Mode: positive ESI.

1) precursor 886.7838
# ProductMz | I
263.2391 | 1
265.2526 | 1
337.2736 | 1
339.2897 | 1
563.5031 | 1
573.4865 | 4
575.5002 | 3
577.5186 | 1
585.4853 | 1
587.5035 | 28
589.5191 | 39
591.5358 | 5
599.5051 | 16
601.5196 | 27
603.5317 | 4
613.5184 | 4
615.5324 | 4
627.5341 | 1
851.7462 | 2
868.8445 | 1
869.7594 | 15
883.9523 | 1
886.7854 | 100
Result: [M+NH4]+ of TG 53:4, C56H100O6 (rule-based lipid annotation). RT 619 s.
Peak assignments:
886.7854 C56H104NO6+ precursor
869.7594 C56H101O6+ (NH3 lost)
851.7462 C56H99O5+ (H2O + NH3 lost)
615.5324 C40H71O4+
613.5184 C40H69O4+
603.5317 C39H71O4+
601.5196 C39H69O4+
599.5051 C39H67O4+
591.5358 C38H71O4+
589.5191 C38H69O4+
587.5035 C38H67O4+
575.5002 C37H67O4+
573.4865 C37H65O4+

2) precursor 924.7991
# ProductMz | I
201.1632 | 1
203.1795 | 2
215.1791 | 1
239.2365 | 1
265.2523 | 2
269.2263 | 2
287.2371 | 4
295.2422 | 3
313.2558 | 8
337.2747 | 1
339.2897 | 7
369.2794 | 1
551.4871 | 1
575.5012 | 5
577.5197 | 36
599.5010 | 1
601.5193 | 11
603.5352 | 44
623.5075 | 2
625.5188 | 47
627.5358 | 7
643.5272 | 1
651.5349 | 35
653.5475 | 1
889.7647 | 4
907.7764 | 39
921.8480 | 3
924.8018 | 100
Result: Level 3: TG 56:6 | C59H102O6 | [M+NH4]+. Sum composition; the individual chains are not resolved. RT 620 s.
Peak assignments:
924.8018 C59H106NO6+ precursor
907.7764 C59H103O6+ (NH3 lost)
889.7647 C59H101O5+ (H2O + NH3 lost)
651.5349 C43H71O4+
627.5358 C41H71O4+
625.5188 C41H69O4+
623.5075 C41H67O4+
603.5352 C39H71O4+
601.5193 C39H69O4+
577.5197 C37H69O4+
575.5012 C37H67O4+
339.2897 C21H39O3+
295.2422 C22H31+
287.2371 C20H31O+
269.2263 C20H29+
203.1795 C15H23+

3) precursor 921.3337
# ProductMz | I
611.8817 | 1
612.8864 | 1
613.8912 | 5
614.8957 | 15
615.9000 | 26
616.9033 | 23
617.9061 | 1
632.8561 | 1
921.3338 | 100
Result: No confident match or formula. RT 624 s.

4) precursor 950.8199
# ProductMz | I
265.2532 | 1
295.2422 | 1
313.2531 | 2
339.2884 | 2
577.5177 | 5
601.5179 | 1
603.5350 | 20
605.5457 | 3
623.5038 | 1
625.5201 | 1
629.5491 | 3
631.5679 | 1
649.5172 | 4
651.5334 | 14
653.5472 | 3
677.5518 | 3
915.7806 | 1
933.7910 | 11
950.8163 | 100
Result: Level 3: TG 58:7 | C61H104O6 | [M+NH4]+. Only the total of carbons and double bonds is known. RT 625 s.
Peak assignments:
950.8163 C61H108NO6+ precursor
933.7910 C61H105O6+ (NH3 lost)
677.5518 C45H73O4+
653.5472 C43H73O4+
651.5334 C43H71O4+
649.5172 C43H69O4+
631.5679 C41H75O4+
629.5491 C41H73O4+
623.5038 C41H67O4+
603.5350 C39H71O4+
577.5177 C37H69O4+
339.2884 C21H39O3+
313.2531 C22H33O+

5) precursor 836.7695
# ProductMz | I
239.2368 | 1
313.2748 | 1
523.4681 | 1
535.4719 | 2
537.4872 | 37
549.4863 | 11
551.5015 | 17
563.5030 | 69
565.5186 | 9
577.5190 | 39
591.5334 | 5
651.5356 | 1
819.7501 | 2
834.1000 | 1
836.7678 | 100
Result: triacylglycerol; TG 49:1; C52H98O6; [M+NH4]+. RT 626 s.
Peak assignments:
836.7678 C52H102NO6+ precursor
591.5334 C38H71O4+
577.5190 C37H69O4+
565.5186 C36H69O4+
563.5030 C36H67O4+
551.5015 C35H67O4+
549.4863 C35H65O4+
537.4872 C34H65O4+

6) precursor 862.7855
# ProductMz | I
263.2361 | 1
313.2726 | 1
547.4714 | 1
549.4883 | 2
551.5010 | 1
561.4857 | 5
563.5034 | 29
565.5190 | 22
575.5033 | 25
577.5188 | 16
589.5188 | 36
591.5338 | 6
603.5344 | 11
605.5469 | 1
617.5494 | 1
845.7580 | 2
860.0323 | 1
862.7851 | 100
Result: [M+NH4]+ of TG 51:2, C54H100O6 (rule-based lipid annotation). Only the total of carbons and double bonds is known. RT 630 s.
Peak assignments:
862.7851 C54H104NO6+ precursor
845.7580 C54H101O6+ (NH3 lost)
603.5344 C39H71O4+
591.5338 C38H71O4+
589.5188 C38H69O4+
577.5188 C37H69O4+
575.5033 C37H67O4+
565.5190 C36H69O4+
563.5034 C36H67O4+
561.4857 C36H65O4+
549.4883 C35H65O4+

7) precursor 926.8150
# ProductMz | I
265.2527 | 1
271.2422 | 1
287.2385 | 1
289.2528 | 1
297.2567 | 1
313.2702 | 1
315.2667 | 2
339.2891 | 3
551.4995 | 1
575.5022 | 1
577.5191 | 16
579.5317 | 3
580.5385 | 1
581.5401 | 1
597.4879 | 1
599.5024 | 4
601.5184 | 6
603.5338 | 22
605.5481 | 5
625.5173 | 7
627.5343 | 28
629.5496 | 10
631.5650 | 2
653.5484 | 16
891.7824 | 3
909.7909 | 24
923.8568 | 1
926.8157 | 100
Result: Level 3: TG 56:5 | C59H104O6 | [M+NH4]+. Only the total of carbons and double bonds is known. RT 630 s.
Peak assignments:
926.8157 C59H108NO6+ precursor
909.7909 C59H105O6+ (NH3 lost)
891.7824 C59H103O5+ (H2O + NH3 lost)
653.5484 C43H73O4+
631.5650 C41H75O4+
629.5496 C41H73O4+
627.5343 C41H71O4+
625.5173 C41H69O4+
605.5481 C39H73O4+
603.5338 C39H71O4+
601.5184 C39H69O4+
599.5024 C39H67O4+
579.5317 C37H71O4+
577.5191 C37H69O4+
339.2891 C21H39O3+
315.2667 C22H35O+
289.2528 C20H33O+

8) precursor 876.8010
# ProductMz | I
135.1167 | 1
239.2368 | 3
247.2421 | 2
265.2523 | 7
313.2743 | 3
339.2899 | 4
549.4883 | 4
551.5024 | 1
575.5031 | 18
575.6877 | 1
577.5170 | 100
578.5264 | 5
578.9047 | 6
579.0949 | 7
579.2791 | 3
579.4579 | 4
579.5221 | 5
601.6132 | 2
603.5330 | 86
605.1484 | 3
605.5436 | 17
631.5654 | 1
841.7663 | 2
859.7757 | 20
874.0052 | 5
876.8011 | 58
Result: Level 3: TG 52:2 | C55H102O6 | [M+NH4]+. RT 632 s.
Peak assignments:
876.8011 C55H106NO6+ precursor
859.7757 C55H103O6+ (NH3 lost)
603.5330 C39H71O4+
577.5170 C37H69O4+
575.5031 C37H67O4+
549.4883 C35H65O4+
265.2523 C18H33O+

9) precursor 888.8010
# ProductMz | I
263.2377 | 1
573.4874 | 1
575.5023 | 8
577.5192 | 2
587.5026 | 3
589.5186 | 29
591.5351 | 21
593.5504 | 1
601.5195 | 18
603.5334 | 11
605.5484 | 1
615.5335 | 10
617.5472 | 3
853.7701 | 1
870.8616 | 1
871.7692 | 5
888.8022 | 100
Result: Lipid: TG 53:3 (C56H102O6, [M+NH4]+). Sum composition; the individual chains are not resolved. RT 632 s.
Peak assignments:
888.8022 C56H106NO6+ precursor
617.5472 C40H73O4+
615.5335 C40H71O4+
603.5334 C39H71O4+
601.5195 C39H69O4+
591.5351 C38H71O4+
589.5186 C38H69O4+
587.5026 C38H67O4+
577.5192 C37H69O4+
575.5023 C37H67O4+
573.4874 C37H65O4+

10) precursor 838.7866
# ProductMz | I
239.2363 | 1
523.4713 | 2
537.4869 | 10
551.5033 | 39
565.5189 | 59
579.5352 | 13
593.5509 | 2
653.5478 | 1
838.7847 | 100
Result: triacylglycerol; TG 49:0; C52H100O6; [M+NH4]+. Only the total of carbons and double bonds is known. RT 639 s.
Peak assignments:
838.7847 C52H104NO6+ precursor
579.5352 C37H71O4+
565.5189 C36H69O4+
551.5033 C35H67O4+
537.4869 C34H65O4+

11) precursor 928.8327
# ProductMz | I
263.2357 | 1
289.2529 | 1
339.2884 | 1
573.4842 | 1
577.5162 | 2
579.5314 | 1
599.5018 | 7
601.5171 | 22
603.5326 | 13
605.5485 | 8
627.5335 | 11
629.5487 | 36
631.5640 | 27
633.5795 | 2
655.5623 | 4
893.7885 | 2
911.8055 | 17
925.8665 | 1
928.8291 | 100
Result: Level 3: TG 56:4 | C59H106O6 | [M+NH4]+. RT 640 s.
Peak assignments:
928.8291 C59H110NO6+ precursor
911.8055 C59H107O6+ (NH3 lost)
655.5623 C43H75O4+
633.5795 C41H77O4+
631.5640 C41H75O4+
629.5487 C41H73O4+
627.5335 C41H71O4+
605.5485 C39H73O4+
603.5326 C39H71O4+
601.5171 C39H69O4+
599.5018 C39H67O4+
577.5162 C37H69O4+

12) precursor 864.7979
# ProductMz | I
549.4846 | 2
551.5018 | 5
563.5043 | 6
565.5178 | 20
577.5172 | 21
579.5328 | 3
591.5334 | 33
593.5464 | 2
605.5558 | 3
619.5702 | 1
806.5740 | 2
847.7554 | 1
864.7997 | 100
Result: triacylglycerol; TG 51:1; C54H102O6; [M+NH4]+. RT 643 s.
Peak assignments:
864.7997 C54H106NO6+ precursor
591.5334 C38H71O4+
579.5328 C37H71O4+
577.5172 C37H69O4+
565.5178 C36H69O4+
563.5043 C36H67O4+
551.5018 C35H67O4+
549.4846 C35H65O4+

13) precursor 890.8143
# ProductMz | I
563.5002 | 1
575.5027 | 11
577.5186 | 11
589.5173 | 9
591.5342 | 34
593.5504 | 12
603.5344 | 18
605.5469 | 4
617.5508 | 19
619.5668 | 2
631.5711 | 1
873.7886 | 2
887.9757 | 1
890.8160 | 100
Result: [M+NH4]+ of TG 53:2, C56H104O6 (rule-based lipid annotation). RT 643 s.
Peak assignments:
890.8160 C56H108NO6+ precursor
873.7886 C56H105O6+ (NH3 lost)
619.5668 C40H75O4+
617.5508 C40H73O4+
605.5469 C39H73O4+
603.5344 C39H71O4+
593.5504 C38H73O4+
591.5342 C38H71O4+
589.5173 C38H69O4+
577.5186 C37H69O4+
575.5027 C37H67O4+

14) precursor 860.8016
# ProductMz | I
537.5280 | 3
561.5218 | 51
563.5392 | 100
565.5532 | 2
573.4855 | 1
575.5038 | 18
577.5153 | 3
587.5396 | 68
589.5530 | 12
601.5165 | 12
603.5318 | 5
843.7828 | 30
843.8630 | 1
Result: Lipid TG O-52:3 (C55H102O5, [M+NH4]+), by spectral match. RT 645 s.
Peak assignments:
587.5396 C39H71O3+
575.5038 C37H67O4+
563.5392 C37H71O3+
561.5218 C37H69O3+

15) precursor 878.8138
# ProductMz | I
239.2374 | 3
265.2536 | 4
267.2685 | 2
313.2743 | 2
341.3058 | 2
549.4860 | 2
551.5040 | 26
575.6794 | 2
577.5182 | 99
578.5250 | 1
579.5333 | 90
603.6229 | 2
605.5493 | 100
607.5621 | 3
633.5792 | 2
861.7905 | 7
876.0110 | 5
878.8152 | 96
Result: [M+NH4]+ of TG 52:1, C55H104O6 (rule-based lipid annotation). Sum composition; the individual chains are not resolved. RT 645 s.
Peak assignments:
878.8152 C55H108NO6+ precursor
861.7905 C55H105O6+ (NH3 lost)
605.5493 C39H73O4+
579.5333 C37H71O4+
577.5182 C37H69O4+
551.5040 C35H67O4+

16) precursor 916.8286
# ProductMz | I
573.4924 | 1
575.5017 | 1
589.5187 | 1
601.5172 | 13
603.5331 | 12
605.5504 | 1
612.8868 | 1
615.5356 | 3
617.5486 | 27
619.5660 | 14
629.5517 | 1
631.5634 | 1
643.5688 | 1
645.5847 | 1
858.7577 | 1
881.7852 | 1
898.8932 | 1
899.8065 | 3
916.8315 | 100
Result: triacylglycerol; TG 55:3; C58H106O6; [M+NH4]+. RT 646 s.
Peak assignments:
916.8315 C58H110NO6+ precursor
899.8065 C58H107O6+ (NH3 lost)
629.5517 C41H73O4+
619.5660 C40H75O4+
617.5486 C40H73O4+
615.5356 C40H71O4+
603.5331 C39H71O4+
601.5172 C39H69O4+

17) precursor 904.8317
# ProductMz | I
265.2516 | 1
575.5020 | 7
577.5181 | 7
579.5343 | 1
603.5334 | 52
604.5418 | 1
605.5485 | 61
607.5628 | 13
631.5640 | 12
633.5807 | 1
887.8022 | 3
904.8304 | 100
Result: [M+NH4]+ of TG 54:2, C57H106O6 (rule-based lipid annotation). Sum composition; the individual chains are not resolved. RT 650 s.
Peak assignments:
904.8304 C57H110NO6+ precursor
887.8022 C57H107O6+ (NH3 lost)
631.5640 C41H75O4+
607.5628 C39H75O4+
605.5485 C39H73O4+
603.5334 C39H71O4+
577.5181 C37H69O4+
575.5020 C37H67O4+

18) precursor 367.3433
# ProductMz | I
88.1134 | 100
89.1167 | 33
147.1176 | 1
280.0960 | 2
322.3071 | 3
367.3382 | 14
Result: Not annotated. RT 652 s.

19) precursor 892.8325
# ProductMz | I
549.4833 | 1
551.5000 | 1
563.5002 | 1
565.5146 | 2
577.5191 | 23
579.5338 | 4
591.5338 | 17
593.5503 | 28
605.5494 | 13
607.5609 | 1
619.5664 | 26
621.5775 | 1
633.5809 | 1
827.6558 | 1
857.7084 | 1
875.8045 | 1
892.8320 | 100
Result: [M+NH4]+ of TG 53:1, C56H106O6 (rule-based lipid annotation). Only the total of carbons and double bonds is known. RT 652 s.
Peak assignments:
892.8320 C56H110NO6+ precursor
619.5664 C40H75O4+
605.5494 C39H73O4+
593.5503 C38H73O4+
591.5338 C38H71O4+
579.5338 C37H71O4+
577.5191 C37H69O4+

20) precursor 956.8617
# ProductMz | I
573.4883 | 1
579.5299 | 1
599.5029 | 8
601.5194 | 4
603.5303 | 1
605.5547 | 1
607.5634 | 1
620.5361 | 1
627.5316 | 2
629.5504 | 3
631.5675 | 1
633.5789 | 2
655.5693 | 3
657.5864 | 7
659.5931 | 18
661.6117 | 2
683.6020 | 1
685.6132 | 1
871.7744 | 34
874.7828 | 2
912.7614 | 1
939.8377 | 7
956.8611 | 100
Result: Lipid: TG 58:4 (C61H110O6, [M+NH4]+). Only the total of carbons and double bonds is known. RT 654 s.
Peak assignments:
956.8611 C61H114NO6+ precursor
939.8377 C61H111O6+ (NH3 lost)
874.7828 C55H104NO6+ (C6H10 lost)
871.7744 C56H103O6+ (C5H11N lost)
661.6117 C43H81O4+
655.5693 C43H75O4+
633.5789 C41H77O4+
631.5675 C41H75O4+
629.5504 C41H73O4+
627.5316 C41H71O4+
601.5194 C39H69O4+
599.5029 C39H67O4+

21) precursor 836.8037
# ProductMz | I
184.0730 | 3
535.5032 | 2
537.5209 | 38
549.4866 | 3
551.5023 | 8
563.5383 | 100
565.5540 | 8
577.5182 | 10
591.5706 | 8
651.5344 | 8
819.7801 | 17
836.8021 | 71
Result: Ion formula probably C53H106NO5+. RT 656 s.
Peak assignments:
836.8021 C53H106NO5+ precursor
819.7801 C53H103O5+ (NH3 lost)
591.5706 C39H75O3+
565.5540 C37H73O3+
563.5383 C37H71O3+
551.5023 C35H67O4+
537.5209 C35H69O3+

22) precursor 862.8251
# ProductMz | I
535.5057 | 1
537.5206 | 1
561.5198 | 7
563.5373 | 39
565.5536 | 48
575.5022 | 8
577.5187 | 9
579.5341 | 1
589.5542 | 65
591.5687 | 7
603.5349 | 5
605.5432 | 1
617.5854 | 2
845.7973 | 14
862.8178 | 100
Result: C55H104O5, [M+NH4]+: TG O-52:2 or an isomer (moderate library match). RT 657 s.
Peak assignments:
862.8178 C55H108NO5+ precursor
845.7973 C55H105O5+ (NH3 lost)
591.5687 C39H75O3+
589.5542 C39H73O3+
565.5536 C37H73O3+
563.5373 C37H71O3+

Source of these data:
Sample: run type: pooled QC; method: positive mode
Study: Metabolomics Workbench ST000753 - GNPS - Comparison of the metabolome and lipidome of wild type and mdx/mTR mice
